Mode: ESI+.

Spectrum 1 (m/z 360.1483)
360.1476:75[C25H18N3+ (precursor)] 358.1317:33 345.1249:13 344.1226:9 343.1213:53[C25H15N2+] 342.1132:9 333.1367:10[C24H17N2+] 332.1279:9 331.1194:4 317.1117:2 268.0983:6 267.0906:4[C19H11N2+] 266.0832:3 256.0972:2 244.0961:4 243.0903:100[C17H11N2+] 242.0825:9 241.0826:3 231.0910:2 219.0904:2 217.0872:6 216.0796:39[C16H10N+]
Result: Likely formula C25H17N3 ([M+H]+, ion C25H18N3+). (p = 0.98). RT 11.0 min.
Ranked candidates for C25H17N3 [M+H]+: Turbomycin A, C1=Nc2ccccc2C1=C(c1c[nH]c2ccccc12)c1c[nH]c2ccccc12: 0.23 | 2,3-bis(1H-indol-3-yl)quinoline, c1ccc2nc(-c3c[nH]c4ccccc34)c(-c3c[nH]c4ccccc34)cc2c1: 0.11 | 2-[bis(1H-indol-2-yl)methylidene]indole, C1=c2ccccc2=NC1=C(c1cc2ccccc2[nH]1)c1cc2ccccc2[nH]1: 0.05 | other: 0.61

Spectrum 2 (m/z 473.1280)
473.1269:71[C27H23Cl2N4+ (precursor)] 443.0795:4[C25H17Cl2N4+] 432.0864:3 431.0802:100[C24H17Cl2N4+] 431.0172:1 430.0739:6 429.0650:24[C24H15Cl2N4+] 414.0547:2 404.0692:6[C23H16Cl2N3+] 395.1031:9[C24H16ClN4+] 394.0905:2 381.1053:1 321.0898:1 320.0735:1 305.0708:2 304.0613:3 294.0762:6 293.0694:1 285.1094:1 278.0642:2 278.0524:1 216.0393:1
Result: Likely formula C27H22Cl2N4 ([M+H]+, ion C27H23Cl2N4+). Likely class: Diazanaphthalenes. (p = 1.00). RT 19.8 min.
Ranked candidates for C27H22Cl2N4 [M+H]+: Clofazimine, CC(C)N=c1cc2n(-c3ccc(Cl)cc3)c3ccccc3nc-2cc1Nc1ccc(Cl)cc1: 0.30 | other: 0.70

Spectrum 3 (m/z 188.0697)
160.0719:1 146.0592:2 145.0510:13[C9H7NO+•] 144.0397:2 143.0693:3 142.0591:2 141.0552:3 132.0748:2 130.0650:17[C9H8N+] 129.0559:100[C9H7N+•] 128.0490:44[C9H6N+] 118.0662:2 117.0564:53[C8H7N+•] 115.0526:2 112.0333:2 104.0589:1 104.0482:2 103.0523:3 102.0455:33[C8H6+•] 101.0386:14[C8H5+]
Result: Composition C11H10NO2+; not identified further. Likely class: Quinolines and derivatives. (p = 1.00). RT 10.2 min.

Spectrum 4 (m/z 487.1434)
487.1429:100[C28H25Cl2N4+ (precursor)] 472.1153:2 457.0952:8[C26H19Cl2N4+] 446.1031:2 445.0960:62[C25H19Cl2N4+] 444.0856:7 443.0812:17[C25H17Cl2N4+] 431.0906:2 430.0849:3[C25H18Cl2N3+] 429.0667:4 418.0852:4[C24H18Cl2N3+] 409.1216:12[C24H23Cl2N2+] 408.1125:2 393.0997:2 335.1040:3[C19H16ClN4+] 333.0894:5[C19H14ClN4+] 320.0943:2 319.0844:4 317.0705:2 308.0952:8 306.0768:2 299.1239:2
Result: Likely formula C28H24Cl2N4 ([M+H]+, ion C28H25Cl2N4+). Likely class: Diazanaphthalenes. (p = 0.92). RT 14.5 min.

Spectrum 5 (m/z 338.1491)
203.0804:9[C11H11N2O2+] 182.0730:1 175.0851:42[C10H11N2O+] 174.0539:18[C10H8NO2+] 158.0583:27 157.0750:34[C10H9N2+] 147.0903:20[C9H11N2+] 146.0953:2 146.0596:39[C9H8NO+] 132.0783:1 132.0434:36[C8H6NO+] 131.0656:1 130.0645:100[C9H8N+] 128.0486:5[C9H6N+] 127.0538:1 124.9882:1 120.0800:44[C8H10N+] 120.0436:17[C7H6NO+] 118.0640:16[C8H8N+] 106.0625:1 105.0688:1 103.0533:7[C8H7+]
Result: Likely formula C19H19N3O3 ([M+H]+, ion C19H20N3O3+). (p = 0.94). RT 9.4 min.

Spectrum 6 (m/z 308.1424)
308.1418:100[C23H18N+ (precursor)] 306.1275:1 230.0955:45[C17H12N+] 229.0874:6[C17H11N+•] 228.0792:6[C17H10N+] 227.0717:2 215.0714:4 214.0639:2 213.0715:1 205.1017:1 204.0930:7[C16H12+•] 203.0842:45[C16H11+] 202.0758:21 190.0767:5[C15H10+•] 189.0674:2 179.0811:1 178.0764:3 165.0704:1 152.0472:1 128.0594:1 127.0529:7[C10H7+] 104.0485:1
Result: Likely formula C23H17N ([M+H]+, ion C23H18N+). Likely class: Pyridines and derivatives. (p = 0.99). RT 20.1 min.

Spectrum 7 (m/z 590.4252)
489.1017:4 474.0815:5 473.0883:4 291.2299:41[C19H31O2+] 273.2186:4 261.2178:4 247.2048:77[C17H27O+] 209.1147:5 177.1248:11 177.1120:9 165.0895:39[C10H13O2+] 163.1101:10[C11H15O+] 149.1328:4[C11H17+] 149.0952:33[C10H13O+] 147.0793:36[C10H11O+] 135.0791:26[C9H11O+] 133.0849:98 121.0638:100[C8H9O+] 119.0851:6[C9H11+] 119.0483:10[C8H7O+] 107.0851:8[C8H11+] 107.0486:5[C7H7O+]
Result: Likely formula C31H56O9 ([M+NH4]+, ion C31H60NO9+). (p = 0.94). RT 17.9 min.
Ranked candidates for C31H56O9 [M+NH4]+: CCCCCCCCCc1ccc(OCCOCCOCCOCCOCCOCCOCCOCCO)cc1: 0.48 | CCC(C)CCC(CC)c1ccc(OCCOCCOCCOCCOCCOCCOCCOCCO)cc1: 0.04 | CCCCCCC(C)(C)c1ccc(OCCOCCOCCOCCOCCOCCOCCOCCO)cc1: 0.04 | CCCCC(CCCC)c1ccc(OCCOCCOCCOCCOCCOCCOCCOCCO)cc1: 0.03 | other: 0.41

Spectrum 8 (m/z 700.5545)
397.3286:2 283.1807:2 239.1468:3 221.1394:1 181.1953:2 179.1401:2 177.1107:30[C8H17O4+] 175.0948:5[C8H15O4+] 171.0811:1 169.1921:2 151.0926:3 144.0817:4 135.1021:1 134.0891:2 133.0850:100[C6H13O3+] 131.0679:10 127.1473:7[C9H19+] 125.1312:6[C9H17+] 119.0831:3 117.0910:12[C6H13O2+] 113.1320:5[C8H17+] 111.1165:6[C8H15+]
Result: Likely formula C36H74O11 ([M+NH4]+, ion C36H78NO11+). Likely class: Organooxygen compounds. (p = 0.97). RT 22.9 min.
Ranked candidates for C36H74O11 [M+NH4]+: CCCCCCCCCCCCCCCCOCCOCCOCCOCCOCCOCCOCCOCCOCCOCCO: 0.50 | other: 0.50

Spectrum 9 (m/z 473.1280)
473.1268:70[C27H23Cl2N4+ (precursor)] 443.0763:2 432.0807:2 431.0796:100[C24H17Cl2N4+] 430.0721:3 429.0644:30[C24H15Cl2N4+] 414.0530:1 404.0699:7[C23H16Cl2N3+] 396.1075:2 395.1041:9[C24H16ClN4+] 321.0917:2 319.0719:1 305.0639:2 304.0621:1 294.0780:6[C17H13ClN3+]
Result: Likely formula C27H22Cl2N4 ([M+H]+, ion C27H23Cl2N4+). Likely class: Diazanaphthalenes. (p = 1.00). RT 18.3 min.
Ranked candidates for C27H22Cl2N4 [M+H]+: Clofazimine, CC(C)N=c1cc2n(-c3ccc(Cl)cc3)c3ccccc3nc-2cc1Nc1ccc(Cl)cc1: 0.30 | other: 0.70

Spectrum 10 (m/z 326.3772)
326.3774:28[C22H48N+ (precursor)] 254.2729:1 238.0822:3 197.0807:5 186.2205:100[C12H28N+] 186.1734:2 184.2054:12[C12H26N+] 180.8652:1 168.1033:1 167.0591:4 166.0746:3 139.0238:1 128.1464:2 109.0598:2 100.0766:2
Result: Composition C22H48N+; not identified further. Likely class: Organonitrogen compounds. (p = 0.99). RT 17.1 min.

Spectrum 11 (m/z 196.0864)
194.0709:2 179.0605:2 169.0746:27[C11H9N2+] 168.0673:22[C11H8N2+•] 167.0600:2 156.0636:2 155.0593:9[C10H7N2+] 154.0650:2 152.0475:7 150.9803:3 142.0638:23[C10H8N+] 141.0576:3 140.0479:9 129.0568:6 128.0486:6[C9H6N+] 127.0524:3 120.0793:2 118.0659:2 116.0486:8[C8H6N+] 115.0534:100[C9H7+] 103.0520:2 101.0388:3
Result: Likely formula C12H9N3 ([M+H]+, ion C12H10N3+). (p = 0.96). RT 9.6 min.

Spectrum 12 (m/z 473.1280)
473.1277:72[C27H23Cl2N4+ (precursor)] 443.0807:3[C25H17Cl2N4+] 432.0841:2 431.0807:100[C24H17Cl2N4+] 430.0746:4 429.0662:34[C24H15Cl2N4+] 414.0529:1 404.0702:7[C23H16Cl2N3+] 395.1045:10[C24H16ClN4+] 321.0889:2[C18H14ClN4+] 319.0731:1 305.0705:3 294.0782:8[C17H13ClN3+]
Result: Level 2: Clofazimine | C27H22Cl2N4 | [M+H]+ | CC(C)N=c1cc2n(-c3ccc(Cl)cc3)c3ccccc3nc-2cc1Nc1ccc(Cl)cc1. Belongs to Diazanaphthalenes. RT 14.4 min.

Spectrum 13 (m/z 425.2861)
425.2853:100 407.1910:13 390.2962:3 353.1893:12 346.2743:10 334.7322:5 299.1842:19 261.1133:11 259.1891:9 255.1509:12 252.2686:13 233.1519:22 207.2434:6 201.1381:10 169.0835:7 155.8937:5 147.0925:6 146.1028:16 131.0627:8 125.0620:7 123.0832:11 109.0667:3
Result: No confident match or formula. RT 20.2 min.

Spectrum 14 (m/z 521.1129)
420.0617:6 385.0956:9 350.1017:7 333.0767:6 294.0535:13[C10H6F2N7O2+] 293.0463:9 283.0611:22 271.0619:4 269.0464:15 257.0460:6[C12H6FN4O2+] 241.0516:5 229.0511:6 208.0673:3 207.0666:100 206.0828:17[C9H9FN5+] 172.0982:10[C6H11FN5+] 166.0408:7 164.0242:3 131.0723:21[C4H8FN4+] 130.0639:7[C9H8N+] 127.0171:3 126.0108:4
Result: Precursor ion composition C20H16F3N8O6+; no structure assigned. RT 13.0 min.

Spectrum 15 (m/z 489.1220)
489.1231:100[C27H23Cl2N4O+ (precursor)] 474.0976:6 459.0755:23[C25H17Cl2N4O+] 457.0730:4 455.0917:5 454.0850:8[C27H18Cl2N3+] 448.0825:9[C24H18Cl2N4O+•] 447.0757:72[C24H17Cl2N4O+] 446.0681:5 445.0599:27[C24H15Cl2N4O+] 433.0722:18[C24H17Cl2N3O+•] 432.0648:29[C24H16Cl2N3O+] 411.0986:14[C24H16ClN4O+] 378.1222:12[C21H19ClN4O+•] 377.1143:4[C21H18ClN4O+] 363.1018:48 362.0930:7 337.0840:12[C18H14ClN4O+] 322.0737:8[C18H13ClN3O+] 321.0697:5 293.0698:8 153.0451:4
Result: Likely formula C27H22Cl2N4O ([M+H]+, ion C27H23Cl2N4O+). (p = 0.97). RT 13.6 min.

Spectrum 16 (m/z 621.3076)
621.3123:15[C33H51O7P2+ (precursor)] 509.1833:22[C25H35O7P2+] 453.1206:51[C21H27O7P2+] 433.1532:18[C19H31O7P2+] 397.0607:11 335.1791:7[C26H23+] 322.0250:6 321.0236:10 297.1246:8[C15H22O4P+] 279.1132:38[C15H20O3P+] 271.2060:13 244.9981:7 239.0453:11[C11H12O4P+] 233.1050:5[C7H23O4P2+] 224.0788:6 223.0507:100[C11H12O3P+] 215.1402:8 197.1342:7 163.0141:5[C5H8O4P+] 159.0765:6 147.1140:22 141.0668:8[C4H14O3P+]
Result: Likely formula C33H50O7P2 ([M+H]+, ion C33H51O7P2+). Likely class: Benzene and substituted derivatives. (p = 0.91). RT 22.0 min.
Ranked candidates for C33H50O7P2 [M+H]+: CC(C)(C)c1ccc(OP2OCC3(CO2)COP(=O)(Oc2ccc(C(C)(C)C)cc2C(C)(C)C)OC3)c(C(C)(C)C)c1: 0.30 | CC(C)(C)c1ccc(OP2(=O)OCC3(CO2)COP(=O)(c2ccc(C(C)(C)C)cc2C(C)(C)C)OC3)c(C(C)(C)C)c1 (in silico): 0.04 | other: 0.66

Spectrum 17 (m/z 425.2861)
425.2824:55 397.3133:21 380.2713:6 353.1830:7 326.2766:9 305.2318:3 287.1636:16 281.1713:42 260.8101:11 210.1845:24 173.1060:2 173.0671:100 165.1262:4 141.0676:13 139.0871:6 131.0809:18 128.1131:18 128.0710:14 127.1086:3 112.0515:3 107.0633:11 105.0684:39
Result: Unassigned. RT 20.3 min.

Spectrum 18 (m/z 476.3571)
434.0801:6 381.2971:6 339.2884:7[C21H39O3+] 265.2527:4 247.2416:2 177.1613:1 165.1633:1 163.1466:3 151.1478:1 149.1311:5[C11H17+] 139.1106:1 137.1298:1 135.1158:16[C10H15+] 125.0947:1 123.1161:5[C9H15+] 121.1005:14[C9H13+] 117.0539:100[C5H9O3+] 111.1159:6[C8H15+] 111.0804:2 109.1007:18[C8H13+] 107.0847:6[C8H11+]
Result: Likely formula C25H46O7 ([M+NH4]+, ion C25H50NO7+). (p = 1.00). RT 20.5 min.

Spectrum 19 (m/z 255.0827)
239.0542:16 238.0466:2 225.0287:1 221.0416:2 213.1144:1 213.0351:79[C13H9OS+] 210.0429:2 197.0408:5[C13H9S+] 196.0360:1 195.0777:2 185.0411:13[C12H9S+] 184.0326:100[C12H8S+•] 184.0051:3 181.0814:2 158.0598:4 156.0939:1 152.0605:2 144.0822:3 141.0683:4[C11H9+] 139.0495:2 131.0530:2 109.0997:2
Result: Likely formula C16H14OS ([M+H]+, ion C16H15OS+). Likely class: Benzothiophenes. (p = 0.97). RT 18.4 min.
Ranked candidates for C16H14OS [M+H]+: 2-Isopropylthioxanthone, CC(C)c1ccc2sc3ccccc3c(=O)c2c1: 0.39 | other: 0.61

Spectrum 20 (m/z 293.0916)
247.0865:22[C16H11N2O+] 233.0691:65[C15H9N2O+] 223.0842:19 219.0882:8 205.0762:6[C14H9N2+] 190.0480:9 177.1449:6 172.0369:8 162.0538:24[C9H8NO2+] 148.0374:8 146.0592:27[C9H8NO+] 146.0224:34 144.0436:100[C9H6NO+] 132.0435:93[C8H6NO+] 128.0484:47[C9H6N+] 121.0842:8 120.0807:9 120.0435:51[C7H6NO+] 118.0646:11[C8H8N+] 116.0487:43[C8H6N+] 106.0647:6[C7H8N+] 104.0483:94[C7H6N+]
Result: Likely formula C17H12N2O3 ([M+H]+, ion C17H13N2O3+). (p = 0.94). RT 9.9 min.
Ranked candidates for C17H12N2O3 [M+H]+: O=C1CC2(O)c3ccccc3N3C(=O)c4ccccc4N1C32: 0.30 | O=C1C2ON=C(c3ccccc3)C2C(=O)N1c1ccccc1: 0.04 | other: 0.66

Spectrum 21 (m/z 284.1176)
284.1169:81[C19H14N3+ (precursor)] 282.1014:9 266.0775:1 257.1073:5[C18H13N2+] 256.0970:12 255.0903:4 213.0697:1 182.0815:1 181.0738:3 168.0670:9 167.0596:100[C11H7N2+] 166.0488:2 155.1207:2 154.0626:3 142.0648:7[C10H8N+] 141.0446:1 140.0484:42[C10H6N+] 130.0647:6[C9H8N+] 117.0561:2 116.0493:4 115.0533:19[C9H7+] 111.9818:2
Result: Likely formula C19H13N3 ([M+H]+, ion C19H14N3+). (p = 0.96). RT 9.9 min.
Ranked candidates for C19H13N3 [M+H]+: Eudistomin U, c1ccc2c(-c3nccc4c3[nH]c3ccccc34)c[nH]c2c1: 0.41 | Marinoquinoline E, c1ccc2c(c1)nc(-c1c[nH]c3ccccc13)c1[nH]ccc12: 0.11 | 4-(1H-indol-2-yl)-3H-pyrrolo[2,3-c]quinoline, c1ccc2[nH]c(-c3nc4ccccc4c4cc[nH]c34)cc2c1: 0.04 | 2-(1H-indol-3-yl)-1H-perimidine, c1cc2c3c(cccc3c1)NC(c1c[nH]c3ccccc13)=N2: 0.04 | other: 0.40

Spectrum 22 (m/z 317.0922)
272.0853:7 271.0862:100[C15H12FN2O2+] 270.0766:3 254.0734:2 253.0769:46[C15H10FN2O+] 252.0708:2 244.0909:6 243.0912:87[C14H12FN2O+] 242.0834:35[C14H11FN2O+•] 227.0620:8 226.0620:4 216.0815:22[C13H11FNO+] 213.8512:3 191.1182:5 189.0708:9[C12H10FO+] 168.0492:3 157.8907:6 142.0677:5 140.0475:3 110.9731:5 105.0317:5 103.0540:6
Result: Ion formula probably C16H14FN2O4+. (p = 0.54). RT 13.8 min.

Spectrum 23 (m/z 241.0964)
221.0729:1 211.0837:7 206.0829:6 205.0712:2 195.0889:2 193.0741:25 192.0673:4 169.0754:41[C11H9N2+] 168.0665:6 167.0591:100[C11H7N2+] 166.0672:1 153.0440:1 141.0504:2 140.0487:57[C10H6N+] 139.0503:1 136.0183:1 127.0537:2 117.0594:1 115.0534:9[C9H7+]
Result: Likely formula C14H12N2O2 ([M+H]+, ion C14H13N2O2+). (p = 1.00). RT 10.3 min.
Ranked candidates for C14H12N2O2 [M+H]+: 3-hydroxy-1-(9H-pyrido[3,4-b]indol-1-yl)propan-1-one, O=C(CCO)c1nccc2c1[nH]c1ccccc12 (in silico): 0.15 | other: 0.85

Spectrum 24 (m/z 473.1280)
473.1277:71[C27H23Cl2N4+ (precursor)] 443.0803:3[C25H17Cl2N4+] 432.0829:3 431.0807:100[C24H17Cl2N4+] 430.0742:4 429.0651:29[C24H15Cl2N4+] 414.0539:1 404.0695:7 395.1031:8[C24H16ClN4+] 321.0887:3[C18H14ClN4+] 319.0722:1 305.0674:2 294.0778:8[C17H13ClN3+]
Result: Level 2: Clofazimine | C27H22Cl2N4 | [M+H]+ | CC(C)N=c1cc2n(-c3ccc(Cl)cc3)c3ccccc3nc-2cc1Nc1ccc(Cl)cc1. (Organoheterocyclic compounds > Diazanaphthalenes). RT 15.1 min.

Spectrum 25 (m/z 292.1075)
274.0963:13[C17H12N3O+] 257.0926:6 247.0850:57[C16H11N2O+] 234.0781:6 219.0907:10[C15H11N2+] 218.0822:6 171.0545:6[C10H7N2O+] 161.0696:42[C9H9N2O+] 160.0621:100[C9H8N2O+•] 147.0544:19[C8H7N2O+] 146.0590:30[C9H8NO+] 144.0433:23[C9H6NO+] 132.0664:17 132.0436:97[C8H6NO+] 131.0594:8[C8H7N2+] 130.0279:8 128.0482:40[C9H6N+] 120.0434:48[C7H6NO+] 119.0363:9 118.0642:27[C8H8N+] 116.0488:9[C8H6N+] 104.0486:21[C7H6N+]
Result: Likely formula C17H13N3O2 ([M+H]+, ion C17H14N3O2+). Likely class: Diazanaphthalenes. (p = 0.96). RT 9.5 min.
Ranked candidates for C17H13N3O2 [M+H]+: O=C1Nc2ccccc2C1Cc1nc2ccccc2c(=O)[nH]1 (in silico): 0.13 | O=c1c2ccccc2nc2n1C1Nc3ccccc3C1(O)C2: 0.08 | other: 0.79

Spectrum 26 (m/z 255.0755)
209.0708:13[C13H9N2O+] 191.0580:2 182.0753:4 182.0588:6[C12H8NO+] 181.0752:100[C12H9N2+] 180.0661:5 179.0588:5[C12H7N2+] 167.0598:3 164.0472:3 155.0654:2 154.0640:65[C11H8N+] 153.0549:4 141.0555:1 140.9173:2 140.0501:2 133.0989:1 130.0650:1 129.0693:3 128.0483:6[C9H6N+] 127.0532:23[C10H7+] 121.0719:1 114.0455:1
Result: Composition C14H11N2O3+; not identified further. (p = 1.00). RT 11.3 min.

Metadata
Study organism: Environmental
MS platform: Agilent 6545 LC/Q-TOF
Study design: Ex vivo communities derived from human microbiome samples were incubated with a range of drugs to study microbial drug metabolism. Runs cover drug incubations in several donor communities and in GAM medium with each drug.
This injection: treatment: Clofazimine; medium: GAM medium
Study: Drug metabolism by the human gut microbiome
Accession: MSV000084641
